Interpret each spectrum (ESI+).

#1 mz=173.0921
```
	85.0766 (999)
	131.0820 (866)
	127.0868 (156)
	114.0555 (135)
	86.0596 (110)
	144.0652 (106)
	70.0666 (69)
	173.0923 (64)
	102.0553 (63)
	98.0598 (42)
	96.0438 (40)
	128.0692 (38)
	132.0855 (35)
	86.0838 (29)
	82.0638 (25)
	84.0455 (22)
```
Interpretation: C7H13N2O3+; most likely C7H12N2O3 as [M+H]+. No structure assigned. Estimated probability 0.85. Eluted at 0.3 min.
Candidates for C7H12N2O3 [M+H]+, with the chance of each: CC(=O)NC1(C(=O)O)CCNC1 (in silico) (0.12); none of these (0.88)
Peak formulas, by exact mass: 173.0923 precursor; 144.0652 C6H10NO3+ (loss of CH3N); 131.0820 C5H11N2O2+ (loss of C2H2O); 127.0868 C6H11N2O+ (loss of CH2O2); 114.0555 C5H8NO2+ (loss of C2H5NO); 102.0553 C4H8NO2+ (loss of C3H5NO); 98.0598 C5H8NO+ (loss of C2H5NO2); 96.0438 C5H6NO+ (loss of C2H7NO2); 86.0596 C4H8NO+ (loss of C3H5NO2); 85.0766 C4H9N2+ (loss of C3H4O3)

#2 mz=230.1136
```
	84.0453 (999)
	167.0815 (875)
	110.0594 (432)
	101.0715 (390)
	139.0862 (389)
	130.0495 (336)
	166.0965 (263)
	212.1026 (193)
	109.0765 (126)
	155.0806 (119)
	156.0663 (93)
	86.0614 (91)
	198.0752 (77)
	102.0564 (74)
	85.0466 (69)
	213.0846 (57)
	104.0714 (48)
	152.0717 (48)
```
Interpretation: C9H16N3O4+; most likely C9H15N3O4 as [M+H]+. No structure assigned. Estimated probability 0.71. Eluted at 0.3 min.
Peak formulas, by exact mass: 212.1026 C9H14N3O3+ (loss of H2O); 167.0815 C8H11N2O2+ (loss of CH5NO2); 156.0663 C7H10NO3+ (loss of C2H6N2O); 152.0717 C8H10NO2+ (loss of CH6N2O2); 139.0862 C7H11N2O+ (loss of C2H5NO3); 130.0495 C5H8NO3+ (loss of C4H8N2O); 110.0594 C6H8NO+ (loss of C3H8N2O3); 109.0765 C6H9N2+ (loss of C3H7NO4); 104.0714 C4H10NO2+ (loss of C5H6N2O2); 101.0715 C4H9N2O+ (loss of C5H7NO3); 84.0453 C4H6NO+ (loss of C5H10N2O3)

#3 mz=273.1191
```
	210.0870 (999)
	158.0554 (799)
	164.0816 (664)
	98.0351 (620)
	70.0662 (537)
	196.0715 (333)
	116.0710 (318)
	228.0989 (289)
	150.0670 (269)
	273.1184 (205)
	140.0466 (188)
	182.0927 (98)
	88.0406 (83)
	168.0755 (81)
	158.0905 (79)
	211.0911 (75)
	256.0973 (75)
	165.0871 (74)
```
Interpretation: C10H17N4O5+; most likely C10H16N4O5 as [M+H]+. No structure assigned. Class: Carboxylic acids and derivatives. Estimated probability 0.99. Eluted at 0.3 min.
Candidates, with the chance of each: NC(CCCN=C1NC(=O)C(CC(=O)O)N1)C(=O)O as [M+H]+ (in silico) (0.20); Argininosuccinic acid, N=C(NCCCC(N)C(=O)O)NC(CC(=O)O)C(=O)O as [M+H-H2O]+ (0.11); none of these (0.69)
Peak formulas, by exact mass: 273.1184 precursor; 228.0989 C9H14N3O4+ (loss of CH3NO); 210.0870 C9H12N3O3+ (loss of CH5NO2); 196.0715 C8H10N3O3+ (loss of C2H7NO2); 182.0927 C8H12N3O2+ (loss of C2H5NO3); 164.0816 C8H10N3O+ (loss of C2H7NO4); 158.0554 C5H8N3O3+ (loss of C5H9NO2); 150.0670 C7H8N3O+ (loss of C3H9NO4); 140.0466 C5H6N3O2+ (loss of C5H11NO3); 116.0710 C5H10NO2+ (loss of C5H7N3O3); 98.0351 C3H4N3O+ (loss of C7H13NO4); 70.0662 C4H8N+

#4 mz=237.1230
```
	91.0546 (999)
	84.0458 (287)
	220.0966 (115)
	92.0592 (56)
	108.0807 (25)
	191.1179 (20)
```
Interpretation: C12H17N2O3+; most likely C12H16N2O3 as [M+H]+. No structure assigned. Estimated probability 0.98. Eluted at 1.1 min.
Candidates for C12H16N2O3 [M+H]+, with the chance of each: 2-amino-5-(benzylamino)-5-oxopentanoic acid, NC(CCC(=O)NCc1ccccc1)C(=O)O (in silico) (0.22); none of these (0.78)
Peak formulas, by exact mass: 220.0966 C12H14NO3+ (loss of NH3); 91.0546 C7H7+ (loss of C5H10N2O3)

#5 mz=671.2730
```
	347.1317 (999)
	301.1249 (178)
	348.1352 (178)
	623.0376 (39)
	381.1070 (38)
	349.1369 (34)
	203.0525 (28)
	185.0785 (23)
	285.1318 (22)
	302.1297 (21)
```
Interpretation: C26H48NaO18+; most likely C13H24O9 as [2M+Na]+. No structure assigned. This ion alone may not settle the call. Estimated probability 0.92. Eluted at 2.2 min.
Peak formulas, by exact mass: 347.1317 C13H24NaO9+; 301.1249 C12H22NaO7+

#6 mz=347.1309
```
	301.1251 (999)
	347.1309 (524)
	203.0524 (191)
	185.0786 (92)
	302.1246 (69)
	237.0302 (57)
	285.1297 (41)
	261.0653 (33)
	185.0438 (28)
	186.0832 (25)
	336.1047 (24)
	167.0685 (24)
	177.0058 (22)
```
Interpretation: C13H24NaO9+; most likely C13H24O9 as [M+Na]+. No structure assigned. Estimated probability 0.98. Eluted at 2.2 min.
Candidates for C13H24O9 [M+Na]+, with the chance of each: O=C(O)C(O)CCCCCOC1OC(CO)C(O)C(O)C1O (in silico) (0.11); none of these (0.89)
Peak formulas, by exact mass: 347.1309 precursor; 301.1251 C12H22NaO7+ (loss of CH2O2); 285.1297 C12H22NaO6+ (loss of CH2O3); 203.0524 C6H12NaO6+ (loss of C7H12O3); 185.0786 C7H14NaO4+ (loss of C6H10O5)

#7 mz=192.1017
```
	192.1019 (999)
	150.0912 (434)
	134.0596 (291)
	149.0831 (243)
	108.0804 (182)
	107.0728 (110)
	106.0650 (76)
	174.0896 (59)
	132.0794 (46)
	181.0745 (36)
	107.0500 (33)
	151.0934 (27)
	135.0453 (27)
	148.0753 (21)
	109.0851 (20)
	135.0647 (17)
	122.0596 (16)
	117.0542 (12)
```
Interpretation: The ion is C11H14NO2+. Estimated probability 1.00. Eluted at 2.7 min.
Peak formulas, by exact mass: 192.1019 precursor; 150.0912 C9H12NO+ (loss of C2H2O); 149.0831 C9H11NO+•; 148.0753 C9H10NO+ (loss of C2H4O); 135.0453 C8H7O2+ (loss of C3H7N); 134.0596 C8H8NO+ (loss of C3H6O); 108.0804 C7H10N+ (loss of C4H4O2); 107.0728 C7H9N+•; 107.0500 C7H7O+ (loss of C4H7NO); 106.0650 C7H8N+ (loss of C4H6O2)

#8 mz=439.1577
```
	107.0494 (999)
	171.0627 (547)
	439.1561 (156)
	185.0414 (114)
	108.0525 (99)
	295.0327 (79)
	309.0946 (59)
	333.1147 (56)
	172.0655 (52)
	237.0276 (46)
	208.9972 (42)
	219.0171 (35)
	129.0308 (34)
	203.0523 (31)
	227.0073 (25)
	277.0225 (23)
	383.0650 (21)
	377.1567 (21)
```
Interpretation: C19H28NaO10+; most likely C19H28O10 as [M+Na]+. No structure assigned. Estimated probability 0.98. Eluted at 3.2 min.
Candidates for C19H28O10 [M+Na]+, with the chance of each: CCC(C)(O)C(O)C(=O)OCc1ccc(OC2OC(CO)C(O)C(O)C2O)cc1 (0.30); CCC(O)(C(=O)OCc1ccc(OC2OC(CO)C(O)C(O)C2O)cc1)C(C)O (in silico) (0.03); none of these (0.67)
Peak formulas, by exact mass: 439.1561 precursor; 333.1147 C12H22NaO9+ (loss of C7H6O); 309.0946 C13H18NaO7+ (loss of C6H10O3); 185.0414 C6H10NaO5+; 171.0627 C6H12NaO4+; 107.0494 C7H7O+

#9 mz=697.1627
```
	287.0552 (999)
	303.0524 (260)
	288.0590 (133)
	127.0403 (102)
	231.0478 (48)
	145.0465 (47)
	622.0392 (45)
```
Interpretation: C30H33O19+; most likely C30H32O19 as [M+H]+. No structure assigned. Class: Flavonoids. Estimated probability 0.94. Eluted at 3.8 min.
Candidates for C30H32O19 [M+H]+, with the chance of each: O=C(O)CC(=O)OCC1OC(OCC2OC(Oc3c(-c4ccc(O)cc4)oc4cc(O)cc(O)c4c3=O)C(O)C(O)C2O)C(O)C(O)C1O (in silico) (0.09); O=C(O)CC(=O)OCC1OC(Oc2c(-c3ccc(OC4OC(CO)C(O)C(O)C4O)cc3)oc3cc(O)cc(O)c3c2=O)C(O)C(O)C1O (in silico) (0.04); Kaempferol 3-(6''-malonylglucoside)-7-glucoside, O=C(O)CC(=O)OCC1OC(Oc2c(-c3ccc(O)cc3)oc3cc(OC4OC(CO)C(O)C(O)C4O)cc(O)c3c2=O)C(O)C(O)C1O (0.04); none of these (0.83)
Peak formulas, by exact mass: 303.0524 C15H11O7+; 287.0552 C15H11O6+

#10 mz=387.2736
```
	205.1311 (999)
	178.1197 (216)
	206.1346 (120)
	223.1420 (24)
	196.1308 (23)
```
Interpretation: The ion is C20H36N4NaO2+. Estimated probability 0.98. Eluted at 4.1 min.
Peak formulas, by exact mass: 205.1311 C10H18N2NaO+ (loss of C10H18N2O); 178.1197 C9H17NNaO+

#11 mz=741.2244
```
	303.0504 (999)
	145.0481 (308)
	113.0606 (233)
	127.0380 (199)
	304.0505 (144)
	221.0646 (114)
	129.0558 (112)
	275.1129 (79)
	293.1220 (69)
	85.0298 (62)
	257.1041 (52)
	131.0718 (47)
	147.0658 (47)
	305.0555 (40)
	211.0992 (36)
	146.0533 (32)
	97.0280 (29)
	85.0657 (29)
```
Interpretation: The ion is C33H41O19+. Estimated probability 0.99. Eluted at 4.4 min.
Peak formulas, by exact mass: 303.0504 C15H11O7+; 293.1220 C12H21O8+; 275.1129 C12H19O7+; 257.1041 C12H17O6+; 221.0646 C8H13O7+; 147.0658 C6H11O4+; 129.0558 C6H9O3+; 113.0606 C6H9O2+

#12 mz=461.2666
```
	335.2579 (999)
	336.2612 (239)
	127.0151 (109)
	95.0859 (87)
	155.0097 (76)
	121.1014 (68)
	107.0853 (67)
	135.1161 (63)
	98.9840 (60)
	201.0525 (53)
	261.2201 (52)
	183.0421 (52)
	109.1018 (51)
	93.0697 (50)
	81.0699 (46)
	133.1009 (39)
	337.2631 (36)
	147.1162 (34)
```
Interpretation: C23H42O7P+; most likely C23H41O7P as [M+H]+. No structure assigned. Estimated probability 1.00. Eluted at 7.1 min.
Candidates for C23H41O7P [M+H]+, with the chance of each: CCC=CCC=CCC=CCCCCCCCC(=O)OCC(O)COP(=O)(O)OCC (0.44); CCC=CCC=CCC=CCCCCCCCC(=O)OC(CO)COP(=O)(O)OCC (in silico) (0.04); none of these (0.52)
Peak formulas, by exact mass: 335.2579 C21H35O3+ (loss of C2H7O4P); 261.2201 C18H29O+; 201.0525 C5H14O6P+; 183.0421 C5H12O5P+; 155.0097 C3H8O5P+; 127.0151 C2H8O4P+; 121.1014 C9H13+; 109.1018 C8H13+; 107.0853 C8H11+; 98.9840 H4O4P+; 95.0859 C7H11+; 93.0697 C7H9+; 81.0699 C6H9+

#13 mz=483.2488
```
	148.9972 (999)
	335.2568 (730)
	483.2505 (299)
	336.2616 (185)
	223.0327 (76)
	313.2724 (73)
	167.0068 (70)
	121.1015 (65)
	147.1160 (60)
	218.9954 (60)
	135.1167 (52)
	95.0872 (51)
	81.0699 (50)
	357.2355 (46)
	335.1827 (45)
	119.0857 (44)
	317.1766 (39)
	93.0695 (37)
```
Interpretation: C23H41NaO7P+; most likely C23H41O7P as [M+Na]+. No structure assigned. Estimated probability 0.97. Eluted at 7.1 min.
Candidates for C23H41O7P [M+Na]+, with the chance of each: CCC=CCC=CCC=CCCCCCCCC(=O)OCC(O)COP(=O)(O)OCC (0.43); CCC=CCC=CCC=CCCCCCCCC(=O)OC(CO)COP(=O)(O)OCC (in silico) (0.03); none of these (0.54)
Peak formulas, by exact mass: 483.2505 precursor; 313.2724 C19H37O3+ (loss of C4H4NaO4P); 148.9972 C2H7NaO4P+; 121.1015 C9H13+; 119.0857 C9H11+; 81.0699 C6H9+

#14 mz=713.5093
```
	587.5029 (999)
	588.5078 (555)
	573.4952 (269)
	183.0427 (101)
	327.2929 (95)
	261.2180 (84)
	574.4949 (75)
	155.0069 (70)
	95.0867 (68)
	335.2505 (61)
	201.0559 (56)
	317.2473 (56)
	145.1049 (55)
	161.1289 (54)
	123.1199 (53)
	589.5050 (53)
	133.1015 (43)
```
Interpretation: C40H74O8P+; most likely C40H73O8P as [M+H]+. No structure assigned. Estimated probability 0.96. Eluted at 7.9 min.
Candidates for C40H73O8P [M+H]+, with the chance of each: CCC=CCC=CCC=CCCCCCCCC(=O)OC(COC(=O)CCCCCCCCCCCCCCCC)COP(=O)(O)OCC (0.30); CCC=CCC=CCC=CCCCCCCCC(=O)OCC(COP(=O)(O)OCC)OC(=O)CCCCCCCCCCCCCCCC (in silico) (0.03); none of these (0.67)
Peak formulas, by exact mass: 587.5029 C38H67O4+ (loss of C2H7O4P); 317.2473 C21H33O2+; 201.0559 C12H9O3+; 183.0427 C5H12O5P+; 133.1015 C10H13+; 95.0867 C7H11+

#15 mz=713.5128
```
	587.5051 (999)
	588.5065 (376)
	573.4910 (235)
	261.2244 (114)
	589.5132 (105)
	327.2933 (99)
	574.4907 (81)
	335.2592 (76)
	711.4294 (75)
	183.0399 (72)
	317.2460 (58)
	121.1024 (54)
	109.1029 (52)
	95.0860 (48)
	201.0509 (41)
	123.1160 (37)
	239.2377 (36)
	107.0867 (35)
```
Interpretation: C40H74O8P+; most likely C40H73O8P as [M+H]+. No structure assigned. Estimated probability 0.98. Eluted at 8.4 min.
Candidates for C40H73O8P [M+H]+, with the chance of each: CCC=CCC=CCC=CCCCCCCCC(=O)OC(COC(=O)CCCCCCCCCCCCCCCC)COP(=O)(O)OCC (0.30); CCC=CCC=CCC=CCCCCCCCC(=O)OCC(COP(=O)(O)OCC)OC(=O)CCCCCCCCCCCCCCCC (in silico) (0.03); none of these (0.67)
Peak formulas, by exact mass: 587.5051 C38H67O4+ (loss of C2H7O4P); 573.4910 C37H65O4+ (loss of C3H9O4P); 335.2592 C21H35O3+; 317.2460 C21H33O2+; 121.1024 C9H13+; 95.0860 C7H11+

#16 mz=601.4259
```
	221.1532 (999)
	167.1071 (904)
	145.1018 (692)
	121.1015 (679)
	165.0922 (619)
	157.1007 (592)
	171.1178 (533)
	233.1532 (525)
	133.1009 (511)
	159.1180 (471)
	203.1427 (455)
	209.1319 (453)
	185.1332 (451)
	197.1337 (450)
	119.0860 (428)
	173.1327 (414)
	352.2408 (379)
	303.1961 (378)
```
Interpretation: The ion is C40H57O4+. Estimated probability 1.00. Eluted at 8.4 min.
Peak formulas, by exact mass: 352.2408 C24H32O2+•; 303.1961 C19H27O3+; 233.1532 C15H21O2+; 221.1532 C14H21O2+; 209.1319 C16H17+; 203.1427 C14H19O+; 197.1337 C15H17+; 185.1332 C14H17+; 173.1327 C13H17+; 171.1178 C13H15+; 167.1071 C10H15O2+; 165.0922 C10H13O2+; 159.1180 C12H15+; 157.1007 C12H13+; 145.1018 C11H13+; 133.1009 C10H13+; 121.1015 C9H13+; 119.0860 C9H11+

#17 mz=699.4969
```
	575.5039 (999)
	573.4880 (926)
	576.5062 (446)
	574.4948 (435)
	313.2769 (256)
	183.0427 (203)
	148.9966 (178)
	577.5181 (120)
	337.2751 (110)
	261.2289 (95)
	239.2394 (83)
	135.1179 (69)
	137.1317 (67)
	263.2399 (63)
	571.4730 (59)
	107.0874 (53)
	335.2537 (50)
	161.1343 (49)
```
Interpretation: CCC=CCC=CCC=CCCCCCCCC(=O)OC(COC(=O)CCCCCCCCCCCCCCC)COP(=O)(O)OCC or a close isomer (C39H71O8P, [M+H]+). Class: Glycerophospholipids. Estimated probability 0.91. Eluted at 8.9 min.
Candidates for C39H71O8P [M+H]+, with the chance of each: CCC=CCC=CCC=CCCCCCCCC(=O)OC(COC(=O)CCCCCCCCCCCCCCC)COP(=O)(O)OCC (0.32); none of these (0.68)
Peak formulas, by exact mass: 577.5181 C37H69O4+ (loss of C2H3O4P); 575.5039 C37H67O4+ (loss of C2H5O4P); 574.4948 C37H66O4+•; 573.4880 C37H65O4+ (loss of C2H7O4P); 571.4730 C37H63O4+ (loss of C2H9O4P); 337.2751 C21H37O3+; 183.0427 C5H12O5P+; 137.1317 C10H17+

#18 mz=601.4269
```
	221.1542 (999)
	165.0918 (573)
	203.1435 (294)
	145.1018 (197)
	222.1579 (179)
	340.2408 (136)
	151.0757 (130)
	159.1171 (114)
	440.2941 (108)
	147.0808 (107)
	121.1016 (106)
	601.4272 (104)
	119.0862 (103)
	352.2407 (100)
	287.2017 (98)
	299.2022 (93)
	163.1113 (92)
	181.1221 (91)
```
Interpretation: The ion is C40H57O4+. Class: Prenol lipids. Estimated probability 1.00. Eluted at 9.2 min.
Peak formulas, by exact mass: 601.4272 precursor; 440.2941 C28H40O4+•; 352.2407 C24H32O2+•; 340.2408 C23H32O2+•; 299.2022 C20H27O2+; 287.2017 C19H27O2+; 221.1542 C14H21O2+; 203.1435 C14H19O+; 181.1221 C11H17O2+; 165.0918 C10H13O2+; 163.1113 C11H15O+; 159.1171 C12H15+; 151.0757 C9H11O2+; 147.0808 C10H11O+; 145.1018 C11H13+; 121.1016 C9H13+; 119.0862 C9H11+

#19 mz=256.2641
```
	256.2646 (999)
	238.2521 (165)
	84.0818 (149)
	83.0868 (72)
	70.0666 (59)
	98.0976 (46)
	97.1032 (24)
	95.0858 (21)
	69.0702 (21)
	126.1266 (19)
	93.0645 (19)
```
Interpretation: C16H34NO+; most likely C16H33NO as [M+H]+. No structure assigned. Estimated probability 0.98. Eluted at 9.2 min.
Peak formulas, by exact mass: 256.2646 precursor; 238.2521 C16H32N+ (loss of H2O); 98.0976 C6H12N+ (loss of C10H22O); 95.0858 C7H11+ (loss of C9H23NO); 84.0818 C5H10N+ (loss of C11H24O); 69.0702 C5H9+ (loss of C11H25NO)

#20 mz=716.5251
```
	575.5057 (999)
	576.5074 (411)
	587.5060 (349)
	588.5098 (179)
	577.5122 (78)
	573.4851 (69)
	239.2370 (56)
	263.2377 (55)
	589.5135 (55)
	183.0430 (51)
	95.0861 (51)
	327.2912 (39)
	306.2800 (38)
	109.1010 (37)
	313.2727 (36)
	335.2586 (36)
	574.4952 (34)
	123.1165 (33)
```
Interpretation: Level 3: PE 34:2 | C39H74NO8P | [M+H]+. Eluted at 9.3 min.
Peak formulas, by exact mass: 588.5098 C34H71NO4P+ (loss of C5H4O4); 587.5060 C38H67O4+ (loss of CH8NO4P); 575.5057 C37H67O4+ (loss of C2H8NO4P); 573.4851 C37H65O4+ (loss of C2H10NO4P); 263.2377 C18H31O+; 239.2370 C16H31O+; 183.0430 C5H12O5P+; 95.0861 C7H11+

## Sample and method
Source given for the study: food metagenome
Mass spectrometer: maXis
Preparation in this study: Global FoodOmics ethanol extraction; C18 reversed-phase UHPLC; Bruker maXis Impact QTOF, positive polarity data-dependent LC-MS/MS.
Study design: Untargeted LC-MS/MS foodomics survey of many different foods (plants, meats, fish, teas, nuts) extracted with ethanol. Each sample is a different food item, so the design is a catalogue of food types rather than an intervention.
Material: gold bar zucchini
Setting: food
Method: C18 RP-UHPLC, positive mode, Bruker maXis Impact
Extract: ethanol
Food type: Squash_summer_yellow_raw
Study: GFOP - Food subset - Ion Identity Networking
